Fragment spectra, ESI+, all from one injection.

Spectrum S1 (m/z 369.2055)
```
95.0491:100 C6H7O+
351.1956:48 C23H27O3+ (loss of H2O)
305.1888:27 C22H25O+ (loss of CH2O2 + H2O)
135.1168:26 C10H15+
81.0336:24 C5H5O+
107.0855:21 C8H11+
333.1836:21 C23H25O2+ (loss of 2 H2O)
183.1170:18 C14H15+ (loss of C9H14O4)
133.1009:18 C10H13+
255.1386:17 C17H19O2+ (loss of C6H10O2)
147.1168:17 C11H15+
145.1011:17 C11H13+
119.0857:16 C9H11+
159.1166:16 C12H15+
195.1158:16 C15H15+ (loss of C8H14O4)
263.1425:15 C19H19O+ (loss of C4H10O3)
67.0545:15 C5H7+
121.1010:15 C9H13+
```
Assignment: The ion is C23H29O4+. Retention time: 4.1 min.

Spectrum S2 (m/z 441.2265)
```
95.0491:100 C6H7O+
441.2273:21 C26H33O6+ (precursor)
381.2059:14 C24H29O4+ (loss of C2H4O2)
149.0961:11 C10H13O+
423.2164:9 C26H31O5+ (loss of H2O)
363.1956:9 C24H27O3+ (loss of C2H6O3)
67.0545:8 C5H7+
173.0959:8 C12H13O+
119.0855:7 C9H11+
171.0803:7 C12H11O+
191.1066:6 C12H15O2+
145.1011:5 C11H13+
159.0805:5 C11H11O+
143.0854:5 C11H11+
147.0802:4 C10H11O+
107.0855:4 C8H11+
105.0698:4 C8H9+
133.1010:4 C10H13+
```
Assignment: The ion is C26H33O6+. Retention time: 4.1 min.

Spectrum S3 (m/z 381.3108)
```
72.0810:100 C4H10N+
89.1074:59 C4H13N2+
363.3006:44 C22H39N2O2+ (loss of H2O)
95.0492:25 C6H7O+
346.2737:17 C22H36NO2+ (loss of H2O + NH3)
381.3117:17 C22H41N2O3+ (precursor)
67.0546:11 C5H7+
229.1950:10
95.0855:10 C7H11+
98.0601:9 C5H8NO+
81.0700:9 C6H9+
257.1898:8
131.0855:8 C10H11+
145.0646:7 C10H9O+
93.0700:7 C7H9+
292.2267:6 C18H30NO2+ (loss of C4H11NO)
328.2630:6 C22H34NO+ (loss of 2 H2O + NH3)
109.1012:5 C8H13+
```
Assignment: Ion C22H41N2O3+, likely [M+H]+ of C22H40N2O3; structure open. Retention time: 4.1 min.
Candidates for C22H40N2O3 [M+H]+, with the chance of each: CCCCCC(O)C=CC1CCC(=O)C1CCCCC(=O)NCCCCN (in silico): 11% | something else: 89%

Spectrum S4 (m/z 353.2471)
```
353.2478:100 C24H33O2+ (precursor)
95.0491:36 C6H7O+
307.2414:28 C23H31+ (loss of CH2O2)
243.1378:26 C16H19O2+ (loss of C8H14)
197.1322:16 C15H17+ (loss of C9H16O2)
335.2360:15 C24H31O+ (loss of H2O)
147.1168:12 C11H15+
145.1009:12 C11H13+
159.1166:11 C12H15+ (loss of C12H18O2)
211.1475:9 C16H19+ (loss of C8H14O2)
161.1322:9 C12H17+ (loss of C12H16O2)
157.1012:9 C12H13+ (loss of C12H20O2)
81.0700:8 C6H9+
105.0700:8 C8H9+
67.0546:8 C5H7+
95.0855:8 C7H11+
225.1629:8 C17H21+ (loss of C7H12O2)
185.1328:8 C14H17+ (loss of C10H16O2)
```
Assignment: The ion is C24H33O2+. Retention time: 4.1 min.

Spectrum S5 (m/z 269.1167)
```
175.0753:100 C11H11O2+ (loss of C6H6O)
269.1172:58 C17H17O3+ (precursor)
251.1064:42 C17H15O2+ (loss of H2O)
209.1327:15
121.0647:11 C8H9O+ (loss of C9H8O2)
223.1479:7
107.0490:7 C7H7O+ (loss of C10H10O2)
223.1120:6 C16H15O+ (loss of CH2O2)
209.0982:6
227.1064:6 C15H15O2+ (loss of C2H2O)
176.0788:5
133.0645:5 C9H9O+ (loss of C8H8O2)
181.1010:4 C14H13+ (loss of C3H4O3)
147.0804:4
252.1098:4
93.0700:3
81.0699:3
163.0758:2
```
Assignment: The ion is C17H17O3+. Retention time: 4.1 min.

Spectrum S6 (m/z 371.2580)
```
371.2582:100 C24H35O3+ (precursor)
353.2474:97 C24H33O2+ (loss of H2O)
307.2416:49 C23H31+ (loss of CH2O2 + H2O)
325.2525:41 C23H33O+ (loss of CH2O2)
197.1324:40 C15H17+ (loss of C9H18O3)
145.1012:33 C11H13+
339.1317:33
246.1103:23
243.1382:21 C16H19O2+ (loss of C8H16O)
335.2359:19 C24H31O+ (loss of 2 H2O)
354.2506:16
147.1170:15 C11H15+
211.1483:14 C16H19+ (loss of C8H16O3)
95.0855:12 C7H11+
107.0855:11 C8H11+
81.0700:11 C6H9+
185.1329:11 C14H17+ (loss of C10H18O3)
159.1170:11 C12H15+
```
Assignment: The ion is C24H35O3+. Retention time: 4.1 min.

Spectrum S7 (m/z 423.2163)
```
95.0491:100 C6H7O+
423.2164:43 C26H31O5+ (precursor)
363.1953:25 C24H27O3+ (loss of C2H4O2)
405.2059:14 C26H29O4+ (loss of H2O)
387.1973:11
67.0546:11 C5H7+
133.1012:9 C10H13+
364.2000:9
123.0417:5
109.0648:5 C7H9O+
300.1826:5
145.0652:5 C10H9O+
143.0854:5 C11H11+
105.0700:5 C8H9+
377.2122:5 C25H29O3+ (loss of CH2O2)
173.0958:5 C12H13O+
171.1166:4 C13H15+
267.1372:4 C18H19O2+ (loss of C8H12O3)
```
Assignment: The ion is C26H31O5+. Retention time: 4.1 min.

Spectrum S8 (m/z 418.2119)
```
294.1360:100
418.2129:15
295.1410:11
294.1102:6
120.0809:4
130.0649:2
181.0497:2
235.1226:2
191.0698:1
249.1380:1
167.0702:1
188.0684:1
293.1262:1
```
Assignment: No annotation. Retention time: 4.1 min.

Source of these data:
Sample origin: Homo sapiens
Instrument: Q Exactive
Preparation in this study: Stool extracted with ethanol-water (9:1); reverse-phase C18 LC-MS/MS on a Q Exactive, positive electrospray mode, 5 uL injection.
Run details: method: C18 reverse phase, positive mode, Q Exactive; time: visit 1; material: stool; treatment: sleep restriction/sleep loss; extract: ethanol-water (9:1)
Data set: ONR Primary - Stool
Accession: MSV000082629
